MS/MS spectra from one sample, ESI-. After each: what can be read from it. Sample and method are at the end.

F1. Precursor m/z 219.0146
> 129.0191 : 999 <C5H5O4- (loss of C2H2O4)>
> 111.0085 : 933 <C5H3O3->
> 99.0086 : 800 <C4H3O3->
> 88.9200 : 138
> 85.0293 : 182 <C4H5O2->
> 83.0139 : 212 <C4H3O2->
> 71.0137 : 936 <C3H3O2->
> 57.0341 : 626 <C3H5O->
Assignment: Composition C7H7O8-; not identified further. Estimated probability 0.99. Observed at 1336 s. Collision energy 30.

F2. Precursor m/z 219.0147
> 159.8937 : 153
> 158.8941 : 156
> 129.0194 : 919 <C5H5O4- (loss of C2H2O4)>
> 111.0087 : 963 <C5H3O3->
> 107.9283 : 140
> 99.0089 : 726 <C4H3O3->
> 85.0297 : 446 <C4H5O2->
> 83.0139 : 480 <C4H3O2->
> 73.0294 : 138 <C3H5O2->
> 71.0137 : 999 <C3H3O2->
> 68.9981 : 159 <C3HO2->
> 67.0188 : 148 <C4H3O->
> 57.0342 : 679 <C3H5O->
Assignment: Composition C7H7O8-; not identified further. Estimated probability 0.99. Observed at 1435 s. Collision energy 30.

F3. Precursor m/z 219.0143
> 200.9341 : 130
> 129.0193 : 999 <C5H5O4- (loss of C2H2O4)>
> 111.0086 : 700 <C5H3O3->
> 99.0090 : 803 <C4H3O3->
> 90.0725 : 94
> 85.0295 : 256 <C4H5O2->
> 83.0137 : 103 <C4H3O2->
> 71.0136 : 698 <C3H3O2->
> 57.0341 : 447 <C3H5O->
Assignment: Composition C7H7O8-; not identified further. Estimated probability 0.99. Observed at 1369 s. Collision energy 30.

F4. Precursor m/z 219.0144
> 129.0193 : 817 <C5H5O4- (loss of C2H2O4)>
> 111.0086 : 999 <C5H3O3->
> 99.0086 : 882 <C4H3O3->
> 85.0294 : 246 <C4H5O2->
> 83.0138 : 251 <C4H3O2->
> 81.0965 : 102
> 73.0294 : 195 <C3H5O2->
> 71.0136 : 710 <C3H3O2->
> 68.9980 : 123 <C3HO2->
> 66.0890 : 101
> 57.0341 : 590 <C3H5O->
Assignment: Composition C7H7O8-; not identified further. Estimated probability 0.99. Observed at 1380 s. Collision energy 30.

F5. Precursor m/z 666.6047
> 620.5994 : 999 <C40H78NO3- (loss of CH2O2)>
> 590.5920 : 64
> 557.4302 : 54
> 364.3587 : 570 <C24H46NO->
> 338.3419 : 66 <C22H44NO->
> 321.3190 : 84
> 263.2376 : 76 <C18H31O->
> 237.2230 : 198 <C16H29O->
> 138.1533 : 49
> 109.1242 : 41
Assignment: Composition C41H80NO5-; not identified further. Estimated probability 1.00. Observed at 1348 s. Collision energy 30.

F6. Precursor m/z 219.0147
> 198.9819 : 138
> 158.8934 : 178
> 129.0196 : 914 <C5H5O4- (loss of C2H2O4)>
> 111.0086 : 999 <C5H3O3->
> 99.0086 : 800 <C4H3O3->
> 85.0292 : 252 <C4H5O2->
> 83.0137 : 447 <C4H3O2->
> 71.0136 : 753 <C3H3O2->
> 57.0341 : 584 <C3H5O->
> 54.0608 : 96
Assignment: Composition C7H7O8-; not identified further. Estimated probability 0.99. Observed at 1425 s. Collision energy 30.

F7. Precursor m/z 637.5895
> 591.5836 : 999 <C38H75N2O2- (loss of CH2O2)>
> 566.2604 : 113
> 325.3227 : 568 <C20H41N2O->
> 146.0584 : 83
> 122.0978 : 72 <C8H12N->
> 66.9955 : 71
Assignment: Composition C39H77N2O4-; not identified further. Estimated probability 0.94. Observed at 1328 s. Collision energy 30.

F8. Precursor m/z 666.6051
> 620.5978 : 999 <C40H78NO3- (loss of CH2O2)>
> 559.8543 : 97
> 364.3577 : 464 <C24H46NO->
> 299.9120 : 100
> 237.2219 : 135 <C16H29O->
> 61.9879 : 91
> 56.0741 : 77
Assignment: Composition C41H80NO5-; not identified further. Likely class: Sphingolipids. Estimated probability 1.00. Observed at 1327 s. Collision energy 30.

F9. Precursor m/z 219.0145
> 198.9818 : 132
> 173.0085 : 170 <C6H5O6- (loss of CH2O2)>
> 129.0194 : 999 <C5H5O4- (loss of C2H2O4)>
> 111.0085 : 657 <C5H3O3->
> 99.0086 : 537 <C4H3O3->
> 85.0294 : 254 <C4H5O2->
> 73.0294 : 145 <C3H5O2->
> 71.0137 : 727 <C3H3O2->
> 57.0341 : 488 <C3H5O->
Assignment: Composition C7H7O8-; not identified further. Estimated probability 0.99. Observed at 1347 s. Collision energy 30.

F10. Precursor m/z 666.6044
> 620.5966 : 999 <C40H78NO3- (loss of CH2O2)>
> 503.5829 : 252
> 94.0534 : 224
> 51.8944 : 167
Assignment: Composition C41H80NO5-; not identified further. Estimated probability 0.93. Observed at 1380 s. Collision energy 30.

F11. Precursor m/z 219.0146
> 159.8939 : 121
> 129.0196 : 999 <C5H5O4- (loss of C2H2O4)>
> 111.0087 : 627 <C5H3O3->
> 99.0085 : 680 <C4H3O3->
> 92.9884 : 103
> 85.0293 : 451 <C4H5O2->
> 83.0137 : 189 <C4H3O2->
> 77.0228 : 95
> 73.0289 : 95 <C3H5O2->
> 71.0137 : 770 <C3H3O2->
> 57.0341 : 439 <C3H5O->
> 53.9304 : 73
Assignment: Composition C7H7O8-; not identified further. Estimated probability 0.99. Observed at 1414 s. Collision energy 30.

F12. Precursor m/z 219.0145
> 198.9820 : 131
> 197.9090 : 105
> 159.8943 : 120
> 129.0193 : 999 <C5H5O4- (loss of C2H2O4)>
> 114.8863 : 93
> 111.0088 : 638 <C5H3O3->
> 99.0089 : 565 <C4H3O3->
> 85.0298 : 135 <C4H5O2->
> 83.0139 : 178 <C4H3O2->
> 73.0155 : 87
> 71.0137 : 581 <C3H3O2->
> 67.0187 : 140 <C4H3O->
> 57.0341 : 413 <C3H5O->
Assignment: Composition C7H7O8-; not identified further. Estimated probability 0.99. Observed at 1391 s. Collision energy 30.

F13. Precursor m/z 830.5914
> 429.2393 : 103
> 283.2646 : 418 <C18H35O2->
> 279.2326 : 999 <C18H31O2->
> 72.9046 : 90
> 54.9922 : 70
Assignment: Lipid PC 36:2 (C44H84NO8P, [M+HCOO]-); chains and positions are not fixed. Estimated probability 0.90. Observed at 1386 s. Collision energy 30.

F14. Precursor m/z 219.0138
> 198.9830 : 181
> 173.0087 : 105 <C6H5O6- (loss of CH2O2)>
> 129.0193 : 833 <C5H5O4- (loss of C2H2O4)>
> 111.0089 : 999 <C5H3O3->
> 99.0087 : 592 <C4H3O3->
> 85.0295 : 200 <C4H5O2->
> 83.0136 : 144 <C4H3O2->
> 73.0295 : 143 <C3H5O2->
> 71.0136 : 417 <C3H3O2->
> 57.0342 : 372 <C3H5O->
Assignment: Composition C7H7O8-; not identified further. Estimated probability 0.99. Observed at 1358 s. Collision energy 30.

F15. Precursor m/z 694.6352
> 648.6297 : 999 <C42H82NO3- (loss of CH2O2)>
> 600.6020 : 87
> 570.9582 : 412
> 569.9548 : 95
> 569.7200 : 72
> 498.8981 : 115
> 482.9050 : 327
> 481.9097 : 242
> 473.5631 : 72
> 436.4073 : 83
> 424.8625 : 85
> 423.8645 : 93
> 392.3905 : 542 <C26H50NO->
> 382.8150 : 96
> 356.7626 : 353
> 354.7617 : 76
> 279.2314 : 96
> 266.2461 : 80
> 237.2233 : 103 <C16H29O->
> 148.8428 : 59
> 50.9571 : 50
Assignment: Composition C43H84NO5-; not identified further. Likely class: Sphingolipids. Estimated probability 0.98. Observed at 1357 s. Collision energy 30.

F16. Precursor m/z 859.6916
> 799.6700 : 999 <C46H92N2O6P- (loss of C2H4O2)>
> 762.2314 : 155
> 738.1727 : 117
> 725.3811 : 123
> 628.2603 : 118
> 392.3980 : 115
> 173.9372 : 101
> 168.0433 : 933 <C4H11NO4P->
> 78.9590 : 603 <O3P->
> 77.0712 : 85 <C2H9N2O->
Assignment: Lipid: SM 42:1;O2 (C47H95N2O6P, [M+HCOO]-). Only the total of carbons and double bonds is known. Observed at 1348 s. Collision energy 30.

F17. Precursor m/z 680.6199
> 664.1604 : 123
> 634.6147 : 999 <C41H80NO3- (loss of CH2O2)>
> 378.3738 : 553 <C25H48NO->
> 240.1362 : 98
> 237.2212 : 111
> 233.9592 : 82
> 217.9942 : 84
> 106.0009 : 86
Assignment: Composition C42H82NO5-; not identified further. Likely class: Sphingolipids. Estimated probability 1.00. Observed at 1361 s. Collision energy 30.

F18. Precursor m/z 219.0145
> 180.0921 : 118
> 129.0194 : 999 <C5H5O4- (loss of C2H2O4)>
> 128.0163 : 105
> 111.0085 : 865 <C5H3O3->
> 99.0088 : 585 <C4H3O3->
> 83.0140 : 208 <C4H3O2->
> 73.0296 : 121 <C3H5O2->
> 71.0138 : 805 <C3H3O2->
> 57.0341 : 677 <C3H5O->
Assignment: Composition C7H7O8-; not identified further. Estimated probability 0.99. Observed at 1404 s. Collision energy 30.

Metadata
MS platform: Thermo Q Exactive Orbitrap
Study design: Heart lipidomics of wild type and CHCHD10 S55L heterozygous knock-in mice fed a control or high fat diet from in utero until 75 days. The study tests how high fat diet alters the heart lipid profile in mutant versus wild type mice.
Method: negative mode
Run type: pooled QC
This injection: genotype: CHCHD10 S55L Het; treatment: High Fat Diet; sample source: Heart
Data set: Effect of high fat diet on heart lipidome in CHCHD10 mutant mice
